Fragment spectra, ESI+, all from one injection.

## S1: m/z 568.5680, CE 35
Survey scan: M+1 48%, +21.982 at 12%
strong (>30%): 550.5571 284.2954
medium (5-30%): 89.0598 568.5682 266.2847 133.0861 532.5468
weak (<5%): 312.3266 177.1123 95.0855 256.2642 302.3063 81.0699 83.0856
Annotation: [M+H]+ of C36H73NO3. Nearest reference: Cer 36:0;O2; the fit is partial. RT = 531 s.
Fragment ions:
m/z 568.5682 C36H74NO3+ precursor
m/z 550.5571 C36H72NO2+ loss of H2O
m/z 532.5468 C36H70NO+ loss of 2 H2O
m/z 312.3266 C20H42NO+
m/z 302.3063 C18H40NO2+
m/z 284.2954 C18H38NO+
m/z 266.2847 C18H36N+
m/z 256.2642 C16H34NO+
m/z 95.0855 C7H11+

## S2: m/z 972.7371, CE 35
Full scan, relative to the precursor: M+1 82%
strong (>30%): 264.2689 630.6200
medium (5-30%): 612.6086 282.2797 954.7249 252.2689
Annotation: C54H102NO13+; most likely C54H101NO13 as [M+H]+. No structure assigned. Likely class: Sphingolipids. Estimated probability 0.97. RT = 534 s.
Fragment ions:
m/z 954.7249 C54H100NO12+ loss of H2O
m/z 630.6200 C42H80NO2+
m/z 612.6086 C42H78NO+
m/z 282.2797 C18H36NO+
m/z 264.2689 C18H34N+
m/z 252.2689 C17H34N+

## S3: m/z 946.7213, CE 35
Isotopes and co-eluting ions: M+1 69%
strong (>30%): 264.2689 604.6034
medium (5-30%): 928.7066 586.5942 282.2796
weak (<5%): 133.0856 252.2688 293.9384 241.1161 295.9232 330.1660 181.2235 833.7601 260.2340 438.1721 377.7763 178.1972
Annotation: C52H100NO13+; most likely C52H99NO13 as [M+H]+. No structure assigned. Likely class: Sphingolipids. Estimated probability 0.96. RT = 534 s.
Fragment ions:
m/z 928.7066 C52H98NO12+ loss of H2O
m/z 604.6034 C40H78NO2+
m/z 586.5942 C40H76NO+
m/z 282.2796 C18H36NO+
m/z 264.2689 C18H34N+
m/z 252.2688 C17H34N+

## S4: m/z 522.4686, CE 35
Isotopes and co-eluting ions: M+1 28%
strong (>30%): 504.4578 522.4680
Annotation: Formula C36H59NO ([M+H]+), rings plus double bonds: 8. No structure assigned. RT = 535 s.
Fragment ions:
m/z 522.4680 C36H60NO+ precursor
m/z 504.4578 C36H58N+ loss of H2O

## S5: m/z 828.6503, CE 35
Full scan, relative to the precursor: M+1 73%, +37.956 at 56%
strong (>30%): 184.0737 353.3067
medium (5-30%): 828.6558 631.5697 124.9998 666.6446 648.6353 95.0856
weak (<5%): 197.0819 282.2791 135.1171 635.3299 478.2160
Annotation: Formula only (level 4): ion C47H91NO8P+; adduct uncertain. RT = 535 s.
Fragment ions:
m/z 828.6558 C47H91NO8P+ precursor
m/z 631.5697 C44H73NO+•
m/z 282.2791 C18H36NO+
m/z 197.0819 C10H13O4+
m/z 184.0737 C5H15NO4P+
m/z 124.9998 C2H6O4P+
m/z 95.0856 C7H11+

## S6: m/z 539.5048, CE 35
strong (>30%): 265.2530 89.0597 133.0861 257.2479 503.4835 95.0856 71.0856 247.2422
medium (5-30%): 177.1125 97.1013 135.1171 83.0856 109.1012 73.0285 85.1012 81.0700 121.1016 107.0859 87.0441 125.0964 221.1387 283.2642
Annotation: The ion is C34H67O4+. Likely class: Fatty Acyls. Estimated probability 1.00. RT = 536 s.
Fragment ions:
m/z 503.4835 C34H63O2+ loss of 2 H2O
m/z 283.2642 C18H35O2+
m/z 265.2530 C18H33O+
m/z 257.2479 C16H33O2+
m/z 247.2422 C18H31+
m/z 135.1171 C10H15+
m/z 125.0964 C8H13O+
m/z 121.1016 C9H13+
m/z 109.1012 C8H13+
m/z 107.0859 C8H11+
m/z 97.1013 C7H13+
m/z 95.0856 C7H11+
m/z 87.0441 C4H7O2+
m/z 85.1012 C6H13+
m/z 83.0856 C6H11+
m/z 81.0700 C6H9+
m/z 73.0285 C3H5O2+
m/z 71.0856 C5H11+

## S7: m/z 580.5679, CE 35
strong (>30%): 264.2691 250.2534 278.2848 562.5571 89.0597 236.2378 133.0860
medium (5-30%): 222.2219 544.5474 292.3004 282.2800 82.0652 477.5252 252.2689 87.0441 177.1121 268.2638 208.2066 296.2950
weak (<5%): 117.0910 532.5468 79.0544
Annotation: C37H74NO3+; most likely C37H73NO3 as [M+H]+. No structure assigned. Estimated probability 0.99. RT = 537 s.
Fragment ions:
m/z 562.5571 C37H72NO2+ loss of H2O
m/z 544.5474 C37H70NO+ loss of 2 H2O
m/z 532.5468 C36H70NO+ loss of CH4O2
m/z 296.2950 C19H38NO+
m/z 292.3004 C20H38N+
m/z 282.2800 C18H36NO+
m/z 278.2848 C19H36N+
m/z 268.2638 C17H34NO+
m/z 264.2691 C18H34N+
m/z 252.2689 C17H34N+
m/z 250.2534 C17H32N+
m/z 236.2378 C16H30N+
m/z 222.2219 C15H28N+
m/z 208.2066 C14H26N+
m/z 117.0910 C6H13O2+
m/z 87.0441 C4H7O2+
m/z 82.0652 C5H8N+
m/z 79.0544 C6H7+

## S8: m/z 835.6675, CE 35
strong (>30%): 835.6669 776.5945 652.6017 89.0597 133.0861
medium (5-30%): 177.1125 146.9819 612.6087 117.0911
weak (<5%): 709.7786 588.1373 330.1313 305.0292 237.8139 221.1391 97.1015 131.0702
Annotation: [M+Na]+ of SM 42:2;O2, C47H93N2O6P. Estimated probability 0.96. RT = 538 s.
Fragment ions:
m/z 835.6669 C47H93N2NaO6P+ precursor
m/z 776.5945 C44H84NNaO6P+ loss of C3H9N
m/z 612.6087 C42H78NO+
m/z 146.9819 C2H5NaO4P+
m/z 117.0911 C6H13O2+

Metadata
Source: Homo sapiens
MS platform: Obitrap ID-X Tribrid
Time: 219 days post-mortem
Method: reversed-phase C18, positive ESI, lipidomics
Clinical group: deceased body donor
Material: tibial bone
Decomposition stage: Skeletonised
Study: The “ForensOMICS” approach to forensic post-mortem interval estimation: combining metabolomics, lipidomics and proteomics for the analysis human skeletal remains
